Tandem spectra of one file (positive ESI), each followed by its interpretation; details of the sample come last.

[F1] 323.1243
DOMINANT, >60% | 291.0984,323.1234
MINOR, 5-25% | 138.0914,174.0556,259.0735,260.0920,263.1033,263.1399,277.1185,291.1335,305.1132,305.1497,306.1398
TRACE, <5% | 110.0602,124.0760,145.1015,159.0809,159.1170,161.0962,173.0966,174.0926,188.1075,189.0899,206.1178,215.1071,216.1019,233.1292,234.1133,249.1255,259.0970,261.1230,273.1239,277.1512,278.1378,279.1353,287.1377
Tentative composition C15H19N2O6+. (p = 0.53). Retention 2.9 min.
Peak formulas, by exact mass: 323.1234 C15H19N2O6+ (precursor); 305.1132 C15H17N2O5+; 291.0984 C14H15N2O5+; 277.1185 C14H17N2O4+; 263.1033 C13H15N2O4+; 260.0920 C14H14NO4+; 234.1133 C13H16NO3+; 216.1019 C13H14NO2+; 206.1178 C12H16NO2+; 174.0556 C10H8NO2+; 138.0914 C8H12NO+

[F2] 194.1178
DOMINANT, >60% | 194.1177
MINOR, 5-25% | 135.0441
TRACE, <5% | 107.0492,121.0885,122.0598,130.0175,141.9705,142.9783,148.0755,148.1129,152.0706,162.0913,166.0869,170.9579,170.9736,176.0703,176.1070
Ion C11H16NO2+, likely [M+H]+ of C11H15NO2; structure open. (p = 0.84). Retention 1.5 min.
Ranked candidates for C11H15NO2 [M+H]+: 0.13 2-phenyl-2-(propylamino)acetic acid, CCCNC(C(=O)O)c1ccccc1; 0.07 2-phenyl-2-(trimethylazaniumyl)acetate, C[N+](C)(C)C(C(=O)[O-])c1ccccc1; 0.80 not listed
Peak formulas, by exact mass: 194.1177 C11H16NO2+ (precursor); 176.1070 C11H14NO+; 166.0869 C9H12NO2+; 162.0913 C10H12NO+; 152.0706 C8H10NO2+; 148.0755 C9H10NO+; 135.0441 C8H7O2+; 121.0885 C8H11N+•; 107.0492 C7H7O+

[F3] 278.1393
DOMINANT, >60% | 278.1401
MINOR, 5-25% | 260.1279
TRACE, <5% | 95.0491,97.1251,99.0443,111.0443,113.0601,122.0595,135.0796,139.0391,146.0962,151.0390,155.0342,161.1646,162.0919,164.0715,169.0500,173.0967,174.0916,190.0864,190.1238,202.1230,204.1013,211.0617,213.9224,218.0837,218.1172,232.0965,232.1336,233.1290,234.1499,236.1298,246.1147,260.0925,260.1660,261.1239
Composition C15H20NO4+; not identified further. (p = 0.98). Retention 2.7 min.
Peak formulas, by exact mass: 278.1401 C15H20NO4+ (precursor); 260.1279 C15H18NO3+; 234.1499 C14H20NO2+; 232.1336 C14H18NO2+; 232.0965 C13H14NO3+; 218.1172 C13H16NO2+; 204.1013 C12H14NO2+; 202.1230 C13H16NO+; 190.1238 C12H16NO+; 190.0864 C11H12NO2+; 174.0916 C11H12NO+; 173.0967 C12H13O+; 169.0500 C8H9O4+; 164.0715 C9H10NO2+; 162.0919 C10H12NO+; 155.0342 C7H7O4+; 151.0390 C8H7O3+; 146.0962 C10H12N+; 139.0391 C7H7O3+; 122.0595 C7H8NO+; 113.0601 C6H9O2+; 111.0443 C6H7O2+; 99.0443 C5H7O2+; 95.0491 C6H7O+

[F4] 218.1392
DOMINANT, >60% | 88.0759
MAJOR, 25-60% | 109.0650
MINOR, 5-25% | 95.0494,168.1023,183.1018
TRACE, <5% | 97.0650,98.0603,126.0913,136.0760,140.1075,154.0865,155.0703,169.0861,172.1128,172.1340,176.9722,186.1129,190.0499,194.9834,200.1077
Composition C10H20NO4+; not identified further. (p = 1.00). Retention 2.0 min.
Peak formulas, by exact mass: 183.1018 C10H15O3+; 168.1023 C9H14NO2+; 109.0650 C7H9O+; 95.0494 C6H7O+; 88.0759 C4H10NO+

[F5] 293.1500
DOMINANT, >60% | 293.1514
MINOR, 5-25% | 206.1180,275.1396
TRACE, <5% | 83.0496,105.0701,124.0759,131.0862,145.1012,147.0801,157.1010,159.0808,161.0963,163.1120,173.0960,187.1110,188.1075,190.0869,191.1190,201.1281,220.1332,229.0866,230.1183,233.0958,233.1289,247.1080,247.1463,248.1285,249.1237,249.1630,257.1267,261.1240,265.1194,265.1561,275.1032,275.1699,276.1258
Composition C15H21N2O4+; not identified further. (p = 0.99). Retention 2.9 min.
Peak formulas, by exact mass: 293.1514 C15H21N2O4+ (precursor); 275.1396 C15H19N2O3+; 265.1194 C13H17N2O4+; 261.1240 C14H17N2O3+; 249.1237 C13H17N2O3+; 248.1285 C14H18NO3+; 247.1080 C13H15N2O3+; 233.1289 C13H17N2O2+; 230.1183 C14H16NO2+; 229.0866 C14H13O3+; 220.1332 C13H18NO2+; 206.1180 C12H16NO2+; 201.1281 C14H17O+; 191.1190 C11H15N2O+; 190.0869 C11H12NO2+; 188.1075 C12H14NO+; 173.0960 C12H13O+; 163.1120 C11H15O+; 161.0963 C11H13O+; 159.0808 C11H11O+; 157.1010 C12H13+; 147.0801 C10H11O+; 145.1012 C11H13+; 131.0862 C10H11+; 124.0759 C7H10NO+; 105.0701 C8H9+; 83.0496 C5H7O+

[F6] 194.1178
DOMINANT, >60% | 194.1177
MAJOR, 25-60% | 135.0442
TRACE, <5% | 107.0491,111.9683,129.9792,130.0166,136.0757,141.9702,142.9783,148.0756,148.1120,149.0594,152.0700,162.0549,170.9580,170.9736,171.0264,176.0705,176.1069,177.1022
Composition C11H16NO2+; not identified further. (p = 1.00). Retention 1.0 min.
Peak formulas, by exact mass: 194.1177 C11H16NO2+ (precursor); 148.0756 C9H10NO+; 135.0442 C8H7O2+; 107.0491 C7H7O+

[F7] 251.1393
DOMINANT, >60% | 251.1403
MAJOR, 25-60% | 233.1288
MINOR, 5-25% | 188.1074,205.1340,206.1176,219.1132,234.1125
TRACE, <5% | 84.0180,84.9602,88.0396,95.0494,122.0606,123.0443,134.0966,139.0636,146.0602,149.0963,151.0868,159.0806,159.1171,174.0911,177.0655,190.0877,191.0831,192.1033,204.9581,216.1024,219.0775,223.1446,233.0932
Ion C13H19N2O3+, likely [M+H]+ of C13H18N2O3; structure open. (p = 0.71). Retention 2.2 min.
Peak formulas, by exact mass: 251.1403 C13H19N2O3+ (precursor); 234.1125 C13H16NO3+; 233.1288 C13H17N2O2+; 223.1446 C12H19N2O2+; 219.1132 C12H15N2O2+; 216.1024 C13H14NO2+; 206.1176 C12H16NO2+; 205.1340 C12H17N2O+; 188.1074 C12H14NO+; 174.0911 C11H12NO+; 159.1171 C12H15+; 151.0868 C8H11N2O+; 146.0602 C9H8NO+; 95.0494 C6H7O+

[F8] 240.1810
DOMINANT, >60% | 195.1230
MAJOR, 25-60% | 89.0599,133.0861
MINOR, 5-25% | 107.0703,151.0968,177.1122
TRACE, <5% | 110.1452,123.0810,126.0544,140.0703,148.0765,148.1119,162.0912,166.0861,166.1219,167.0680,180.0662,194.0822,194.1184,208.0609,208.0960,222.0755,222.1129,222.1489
Ion C10H26NO5+, likely [M+NH4]+ of C10H22O5; structure open. (p = 0.93). Retention 1.8 min.
Ranked candidates for C10H22O5 [M+NH4]+: 0.43 3,6,9,12-Tetraoxatetradecan-1-ol, CCOCCOCCOCCOCCO; 0.57 not listed
Peak formulas, by exact mass: 195.1230 C8H19O5+; 177.1122 C8H17O4+; 151.0968 C6H15O4+; 107.0703 C4H11O3+; 89.0599 C4H9O2+

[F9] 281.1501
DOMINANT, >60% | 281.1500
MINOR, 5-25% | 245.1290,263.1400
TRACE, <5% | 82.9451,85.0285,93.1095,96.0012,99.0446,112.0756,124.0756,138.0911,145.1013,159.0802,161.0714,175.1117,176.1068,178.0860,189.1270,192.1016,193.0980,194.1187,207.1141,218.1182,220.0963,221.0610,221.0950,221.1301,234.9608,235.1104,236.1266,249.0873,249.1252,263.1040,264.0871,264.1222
Composition C14H21N2O4+; not identified further. (p = 0.99). Retention 2.2 min.
Ranked candidates for C14H20N2O4 [M+H]+: 0.16 NCCCC(NC(Cc1ccccc1)C(=O)O)C(=O)O; 0.09 2,5-bis(propylamino)terephthalic acid, CCCNc1cc(C(=O)O)c(NCCC)cc1C(=O)O; 0.75 not listed
Peak formulas, by exact mass: 281.1500 C14H21N2O4+ (precursor); 263.1400 C14H19N2O3+; 245.1290 C14H17N2O2+; 218.1182 C13H16NO2+; 207.1141 C11H15N2O2+; 194.1187 C11H16NO2+; 193.0980 C10H13N2O2+; 192.1016 C11H14NO2+; 178.0860 C10H12NO2+; 176.1068 C11H14NO+; 175.1117 C12H15O+; 161.0714 C9H9N2O+; 138.0911 C8H12NO+; 124.0756 C7H10NO+; 112.0756 C6H10NO+

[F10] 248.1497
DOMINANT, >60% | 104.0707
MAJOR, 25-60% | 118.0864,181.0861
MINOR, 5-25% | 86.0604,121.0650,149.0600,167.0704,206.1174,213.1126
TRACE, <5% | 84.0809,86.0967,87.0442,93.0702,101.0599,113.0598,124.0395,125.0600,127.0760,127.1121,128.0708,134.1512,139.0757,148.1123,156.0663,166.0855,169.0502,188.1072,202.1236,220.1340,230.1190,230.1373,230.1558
Composition C11H22NO5+; not identified further. (p = 0.99). Retention 2.4 min.
Peak formulas, by exact mass: 213.1126 C11H17O4+; 181.0861 C10H13O3+; 167.0704 C9H11O3+; 149.0600 C9H9O2+; 121.0650 C8H9O+

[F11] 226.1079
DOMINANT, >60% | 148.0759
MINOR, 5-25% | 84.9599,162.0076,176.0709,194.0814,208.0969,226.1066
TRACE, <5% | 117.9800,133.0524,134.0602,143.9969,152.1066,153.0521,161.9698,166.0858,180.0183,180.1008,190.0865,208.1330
Ion C11H16NO4+, likely [M+H]+ of C11H15NO4; structure open. (p = 0.98). Retention 1.1 min.
Peak formulas, by exact mass: 226.1066 C11H16NO4+ (precursor); 208.0969 C11H14NO3+; 194.0814 C10H12NO3+; 176.0709 C10H10NO2+; 148.0759 C9H10NO+; 134.0602 C8H8NO+

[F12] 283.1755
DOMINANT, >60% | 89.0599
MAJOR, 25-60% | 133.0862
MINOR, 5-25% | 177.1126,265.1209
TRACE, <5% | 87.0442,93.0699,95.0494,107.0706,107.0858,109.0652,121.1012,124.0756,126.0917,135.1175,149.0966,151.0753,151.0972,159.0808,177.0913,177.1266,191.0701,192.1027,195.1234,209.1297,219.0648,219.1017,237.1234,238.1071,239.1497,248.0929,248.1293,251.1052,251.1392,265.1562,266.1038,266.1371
Level 3: C12H26O7 | [M+H]+ | Hexaethylene glycol or isomer | OCCOCCOCCOCCOCCOCCO. Retention 2.9 min.
Peak formulas, by exact mass: 239.1497 C10H23O6+; 195.1234 C8H19O5+; 177.1126 C8H17O4+; 151.0972 C6H15O4+; 133.0862 C6H13O3+; 89.0599 C4H9O2+; 87.0442 C4H7O2+

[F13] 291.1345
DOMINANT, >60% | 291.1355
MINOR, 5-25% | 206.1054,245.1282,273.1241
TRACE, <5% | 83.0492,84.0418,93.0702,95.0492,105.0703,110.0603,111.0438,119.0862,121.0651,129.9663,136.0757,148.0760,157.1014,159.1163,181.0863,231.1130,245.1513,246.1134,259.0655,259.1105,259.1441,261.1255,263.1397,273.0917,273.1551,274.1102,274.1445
Tentative composition C15H19N2O4+. (p = 0.60). Retention 2.7 min.
Peak formulas, by exact mass: 291.1355 C15H19N2O4+ (precursor); 273.1241 C15H17N2O3+; 263.1397 C14H19N2O3+; 246.1134 C14H16NO3+; 245.1282 C14H17N2O2+; 231.1130 C13H15N2O2+; 206.1054 C11H14N2O2+•; 181.0863 C10H13O3+; 159.1163 C12H15+; 157.1014 C12H13+; 148.0760 C9H10NO+; 136.0757 C8H10NO+; 121.0651 C8H9O+; 119.0862 C9H11+; 111.0438 C6H7O2+; 110.0603 C6H8NO+; 105.0703 C8H9+; 95.0492 C6H7O+; 93.0702 C7H9+; 83.0492 C5H7O+

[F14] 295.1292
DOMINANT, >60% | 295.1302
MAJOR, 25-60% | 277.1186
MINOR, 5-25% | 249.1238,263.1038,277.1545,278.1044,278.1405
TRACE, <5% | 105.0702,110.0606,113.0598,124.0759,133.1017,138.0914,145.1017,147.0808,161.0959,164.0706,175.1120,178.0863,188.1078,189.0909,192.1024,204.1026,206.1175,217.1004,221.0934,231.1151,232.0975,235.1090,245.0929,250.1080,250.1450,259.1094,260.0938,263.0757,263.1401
Composition C14H19N2O5+; not identified further. (p = 0.99). Retention 2.6 min.
Peak formulas, by exact mass: 295.1302 C14H19N2O5+ (precursor); 277.1186 C14H17N2O4+; 263.1038 C13H15N2O4+; 250.1080 C13H16NO4+; 249.1238 C13H17N2O3+; 245.0929 C13H13N2O3+; 235.1090 C12H15N2O3+; 232.0975 C13H14NO3+; 206.1175 C12H16NO2+; 204.1026 C12H14NO2+; 192.1024 C11H14NO2+; 189.0909 C12H13O2+; 188.1078 C12H14NO+; 178.0863 C10H12NO2+; 175.1120 C12H15O+; 164.0706 C9H10NO2+; 161.0959 C11H13O+; 147.0808 C10H11O+; 145.1017 C11H13+; 138.0914 C8H12NO+; 133.1017 C10H13+; 124.0759 C7H10NO+; 113.0598 C6H9O2+; 110.0606 C6H8NO+; 105.0702 C8H9+

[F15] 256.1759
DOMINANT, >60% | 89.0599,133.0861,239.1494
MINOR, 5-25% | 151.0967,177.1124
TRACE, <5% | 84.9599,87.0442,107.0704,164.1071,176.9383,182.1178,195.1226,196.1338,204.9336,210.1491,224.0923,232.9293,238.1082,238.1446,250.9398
Best structure, with high confidence: pentaethylene glycol, OCCOCCOCCOCCOCCO (C10H22O6, [M+NH4]+). Class: Organooxygen compounds. (p = 0.91). Retention 2.4 min.
Ranked candidates for C10H22O6 [M+NH4]+: 0.91 pentaethylene glycol, OCCOCCOCCOCCOCCO; 0.09 not listed
Peak formulas, by exact mass: 239.1494 C10H23O6+; 195.1226 C8H19O5+; 177.1124 C8H17O4+; 151.0967 C6H15O4+; 133.0861 C6H13O3+; 89.0599 C4H9O2+

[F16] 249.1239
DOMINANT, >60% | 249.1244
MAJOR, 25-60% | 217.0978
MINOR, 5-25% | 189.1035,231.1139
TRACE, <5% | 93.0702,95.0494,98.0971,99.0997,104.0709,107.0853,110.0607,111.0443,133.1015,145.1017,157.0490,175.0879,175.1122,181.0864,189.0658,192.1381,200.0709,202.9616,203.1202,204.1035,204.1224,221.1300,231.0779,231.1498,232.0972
Composition C13H17N2O3+; not identified further. Possibly formed in the source. (p = 0.99). Retention 2.6 min.
Peak formulas, by exact mass: 249.1244 C13H17N2O3+ (precursor); 231.1139 C13H15N2O2+; 217.0978 C12H13N2O2+; 200.0709 C12H10NO2+; 189.1035 C11H13N2O+; 189.0658 C10H9N2O2+; 175.1122 C12H15O+; 133.1015 C10H13+; 104.0709 C4H10NO2+; 98.0971 C6H12N+

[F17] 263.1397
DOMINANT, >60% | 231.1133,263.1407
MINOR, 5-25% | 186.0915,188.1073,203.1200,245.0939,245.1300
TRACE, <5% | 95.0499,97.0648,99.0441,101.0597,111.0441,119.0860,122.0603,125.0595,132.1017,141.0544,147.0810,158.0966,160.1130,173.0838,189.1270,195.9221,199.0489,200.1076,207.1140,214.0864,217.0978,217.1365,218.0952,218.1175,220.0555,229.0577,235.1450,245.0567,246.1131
Tentative composition C14H19N2O3+. (p = 0.83). Retention 2.6 min.
Peak formulas, by exact mass: 263.1407 C14H19N2O3+ (precursor); 246.1131 C14H16NO3+; 231.1133 C13H15N2O2+; 217.0978 C12H13N2O2+; 214.0864 C13H12NO2+; 188.1073 C12H14NO+; 186.0915 C12H12NO+; 158.0966 C11H12N+

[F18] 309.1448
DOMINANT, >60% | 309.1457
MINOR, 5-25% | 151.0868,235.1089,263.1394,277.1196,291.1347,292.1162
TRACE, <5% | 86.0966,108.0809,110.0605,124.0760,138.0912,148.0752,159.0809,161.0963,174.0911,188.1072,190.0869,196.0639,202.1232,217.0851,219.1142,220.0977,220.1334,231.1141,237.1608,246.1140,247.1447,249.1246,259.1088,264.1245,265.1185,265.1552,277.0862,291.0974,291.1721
Composition C15H21N2O5+; not identified further. (p = 1.00). Retention 2.8 min.
Peak formulas, by exact mass: 309.1457 C15H21N2O5+ (precursor); 291.1347 C15H19N2O4+; 277.1196 C14H17N2O4+; 265.1552 C14H21N2O3+; 265.1185 C13H17N2O4+; 263.1394 C14H19N2O3+; 259.1088 C14H15N2O3+; 249.1246 C13H17N2O3+; 247.1447 C14H19N2O2+; 237.1608 C13H21N2O2+; 235.1089 C12H15N2O3+; 231.1141 C13H15N2O2+; 220.1334 C13H18NO2+; 220.0977 C12H14NO3+; 202.1232 C13H16NO+; 196.0639 C12H8N2O+•; 190.0869 C11H12NO2+; 188.1072 C12H14NO+; 174.0911 C11H12NO+; 161.0963 C11H13O+; 159.0809 C11H11O+; 151.0868 C8H11N2O+; 148.0752 C9H10NO+; 138.0912 C8H12NO+; 124.0760 C7H10NO+; 110.0605 C6H8NO+; 108.0809 C7H10N+; 86.0966 C5H12N+

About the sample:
Source given for the study: environmental samples
MS platform: Q Exactive
Setting: Station M
Extract: solid phase extraction (PPL), methanol
Material: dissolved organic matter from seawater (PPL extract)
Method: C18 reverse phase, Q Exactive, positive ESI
Title: Lab ETNP 2017 and 2018
Keywords: DOM, marine metabolomes
